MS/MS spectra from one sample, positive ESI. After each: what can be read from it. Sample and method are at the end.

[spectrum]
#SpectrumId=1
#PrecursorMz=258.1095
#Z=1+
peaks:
86.096;5 [C5H12N+ (C3H9O6P lost)]  104.107;100 [C5H14NO+ (C3H7O5P lost)]  105.110;3  125.000;9 [C2H6O4P+ (C6H15NO2 lost)]  140.068;34  141.072;2  171.062;3  184.073;8 [C5H15NO4P+ (C3H6O2 lost)]  231.065;3  258.109;23 [C8H21NO6P+ (precursor)]
Result: Composition C8H21NO6P+; not identified further. Class: Glycerophospholipids. RT = 0.3 min

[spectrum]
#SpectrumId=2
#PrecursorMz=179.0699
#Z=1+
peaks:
79.054;6 [C6H7+ (C4H4O3 lost)]  95.049;10 [C6H7O+ (C4H4O2 lost)]  105.070;12  107.049;42 [C7H7O+ (C3H4O2 lost)]  119.049;6 [C8H7O+ (C2H4O2 lost)]  133.064;13 [C9H9O+ (CH2O2 lost)]  135.044;100 [C8H7O2+ (C2H4O lost)]  137.023;8  161.059;24 [C10H9O2+ (H2O lost)]  179.070;24 [C10H11O3+ (precursor)]
Result: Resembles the [M+H-H2O]+ spectrum of Vanylglycol (COc1cc(C(O)CO)ccc1O, m/z 167.0703); the precursor differs by +C. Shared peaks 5, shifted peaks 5. Ion formula C10H11O3+. The link is tentative. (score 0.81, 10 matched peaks). RT = 0.7 min

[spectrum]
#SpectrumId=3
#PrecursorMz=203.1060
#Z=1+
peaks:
105.070;8 [C8H9+ (C5H6O2 lost)]  113.963;8  119.085;8 [C9H11+ (C4H4O2 lost)]  133.101;9 [C10H13+ (C3H2O2 lost)]  144.080;13  147.116;6 [C11H15+ (C2O2 lost)]  161.059;8 [C10H9O2+ (C3H6 lost)]  161.096;9 [C11H13O+ (C2H2O lost)]  175.075;15 [C11H11O2+ (C2H4 lost)]  203.106;100 [C13H15O2+ (precursor)]
Result: Composition C13H15O2+; not identified further. RT = 0.2 min

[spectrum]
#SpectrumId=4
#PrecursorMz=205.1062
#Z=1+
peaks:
57.034;26 [C3H5O+ (C6H12O4 lost)]  69.033;18 [C4H5O+ (C5H12O4 lost)]  71.049;28 [C4H7O+ (C5H10O4 lost)]  85.028;34 [C4H5O2+ (C5H12O3 lost)]  95.049;23 [C6H7O+ (C3H10O4 lost)]  99.044;100 [C5H7O2+ (C4H10O3 lost)]  129.054;21 [C6H9O3+ (C3H8O2 lost)]  155.070;18 [C8H11O3+ (CH6O2 lost)]  173.080;23 [C8H13O4+ (CH4O lost)]  188.034;42
Result: Composition C9H17O5+; not identified further. RT = 0.7 min

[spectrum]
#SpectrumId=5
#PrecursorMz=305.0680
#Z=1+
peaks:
67.054;14 [C5H7+]  79.054;36 [C6H7+]  95.049;86 [C6H7O+]  97.028;100 [C5H5O2+]  107.049;32 [C7H7O+ (C5H10O6S lost)]  113.059;88 [C6H9O2+ (C6H8O5S lost)]  119.049;20 [C8H7O+ (C4H10O6S lost)]  135.044;23 [C8H7O2+ (C4H10O5S lost)]  136.052;17 [C8H8O2+•]  139.039;74 [C7H7O3+ (C5H10O4S lost)]
Result: C12H17O7S+; most likely C12H16O7S as [M+H]+. No structure assigned. Another ion of the same compound would help confirm this. RT = 0.6 min

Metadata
Species: Alternaria
Mass spectrometer: Q Exactive
Study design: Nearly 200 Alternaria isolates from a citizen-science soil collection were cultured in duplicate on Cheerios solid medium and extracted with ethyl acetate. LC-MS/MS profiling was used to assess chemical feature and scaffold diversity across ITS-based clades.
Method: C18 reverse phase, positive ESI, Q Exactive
Time: 3 weeks
Material: fungal culture extract
Extract: ethyl acetate
Project: Chemical and Genetic Fungal Diversity
MassIVE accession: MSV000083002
